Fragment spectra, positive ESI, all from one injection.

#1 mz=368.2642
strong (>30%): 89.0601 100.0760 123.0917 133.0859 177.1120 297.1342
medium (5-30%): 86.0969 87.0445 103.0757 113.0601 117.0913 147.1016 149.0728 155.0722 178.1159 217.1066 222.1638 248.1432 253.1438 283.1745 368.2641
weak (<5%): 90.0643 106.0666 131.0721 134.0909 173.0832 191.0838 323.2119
The ion is C17H38NO7+. This ion alone may not settle the call. (p = 0.94). Retention time: 2.9 min.
Peak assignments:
  368.2641 = C17H38NO7+ (precursor)
  283.1745 = C12H27O7+
  177.1120 = C8H17O4+
  147.1016 = C7H15O3+
  117.0913 = C6H13O2+
  113.0601 = C6H9O2+
  103.0757 = C5H11O2+
  100.0760 = C5H10NO+
  89.0601 = C4H9O2+
  87.0445 = C4H7O2+
  86.0969 = C5H12N+

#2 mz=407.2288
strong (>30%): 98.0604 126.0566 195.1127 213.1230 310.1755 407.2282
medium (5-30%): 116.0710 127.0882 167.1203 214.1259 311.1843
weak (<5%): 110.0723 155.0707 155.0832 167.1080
Ion C20H31N4O5+, likely [M+H]+ of C20H30N4O5; structure open. (p = 0.99). Retention time: 0.6 min.
Structure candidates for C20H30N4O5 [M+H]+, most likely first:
  O=C(O)C1CCCN1C(=O)C1CCCN1C(=O)C1CCCN1C(=O)C1CCCN1 (in silico) 0.22
  O=C(OC(=O)C1CCCN1C(=O)C1CCCN1)C1CCCN1C(=O)C1CCCN1 0.04
  not listed 0.74
Peak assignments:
  407.2282 = C20H31N4O5+ (precursor)
  310.1755 = C15H24N3O4+
  213.1230 = C10H17N2O3+
  195.1127 = C10H15N2O2+
  116.0710 = C5H10NO2+
  98.0604 = C5H8NO+

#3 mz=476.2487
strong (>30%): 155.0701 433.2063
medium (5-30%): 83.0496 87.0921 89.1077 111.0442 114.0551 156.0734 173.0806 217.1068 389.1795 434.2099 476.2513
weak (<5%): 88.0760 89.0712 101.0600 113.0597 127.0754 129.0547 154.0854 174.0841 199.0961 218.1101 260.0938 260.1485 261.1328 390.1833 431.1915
The ion is C22H38NO10+. This ion alone may not settle the call. (p = 0.91). Retention time: 4.1 min.
Peak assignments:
  476.2513 = C22H38NO10+ (precursor)
  433.2063 = C20H33O10+
  389.1795 = C18H29O9+
  260.0938 = C14H14NO4+
  217.1068 = C10H17O5+
  173.0806 = C8H13O4+
  114.0551 = C5H8NO2+
  111.0442 = C6H7O2+
  83.0496 = C5H7O+

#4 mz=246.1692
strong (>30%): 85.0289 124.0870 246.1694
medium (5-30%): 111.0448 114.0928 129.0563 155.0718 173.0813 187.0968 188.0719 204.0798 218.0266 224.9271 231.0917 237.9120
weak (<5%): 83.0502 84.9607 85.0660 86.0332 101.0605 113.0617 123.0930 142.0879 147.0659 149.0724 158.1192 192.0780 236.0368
The ion is C12H24NO4+. (p = 0.98). Retention time: 1.5 min.
Peak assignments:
  246.1694 = C12H24NO4+ (precursor)
  187.0968 = C9H15O4+
  173.0813 = C8H13O4+
  111.0448 = C6H7O2+
  101.0605 = C5H9O2+
  85.0289 = C4H5O2+

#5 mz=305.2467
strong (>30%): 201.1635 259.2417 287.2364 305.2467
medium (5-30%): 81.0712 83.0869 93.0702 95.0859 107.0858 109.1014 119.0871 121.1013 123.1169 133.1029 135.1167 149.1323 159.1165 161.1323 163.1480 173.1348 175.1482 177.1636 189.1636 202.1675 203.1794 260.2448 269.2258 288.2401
C20H32O2, [M+H]+: copalic acid or an isomer (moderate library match). C=C1CCC2C(C)(C)CCCC2(C)C1CCC(C)=CC(=O)O. Class: Prenol lipids. Retention time: 8.0 min.
Peak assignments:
  305.2467 = C20H33O2+ (precursor)
  287.2364 = C20H31O+
  269.2258 = C20H29+
  259.2417 = C19H31+
  203.1794 = C15H23+
  201.1635 = C15H21+
  189.1636 = C14H21+
  177.1636 = C13H21+
  175.1482 = C13H19+
  163.1480 = C12H19+
  161.1323 = C12H17+
  159.1165 = C12H15+
  149.1323 = C11H17+
  135.1167 = C10H15+
  123.1169 = C9H15+
  121.1013 = C9H13+
  109.1014 = C8H13+
  107.0858 = C8H11+
  95.0859 = C7H11+
  93.0702 = C7H9+

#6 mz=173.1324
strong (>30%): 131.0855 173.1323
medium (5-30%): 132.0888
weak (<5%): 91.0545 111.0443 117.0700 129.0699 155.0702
Ion formula probably C13H17+. (p = 0.85). Retention time: 6.9 min.
Peak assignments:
  173.1323 = C13H17+ (precursor)
  131.0855 = C10H11+

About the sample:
Sample origin: Homo sapiens
Acquired on: Q Exactive
Preparation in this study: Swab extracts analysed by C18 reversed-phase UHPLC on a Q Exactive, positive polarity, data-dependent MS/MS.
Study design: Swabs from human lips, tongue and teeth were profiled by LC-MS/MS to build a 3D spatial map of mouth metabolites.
Method: C18 RP-UHPLC, Q Exactive, positive mode
Material: mouth swab
Dataset: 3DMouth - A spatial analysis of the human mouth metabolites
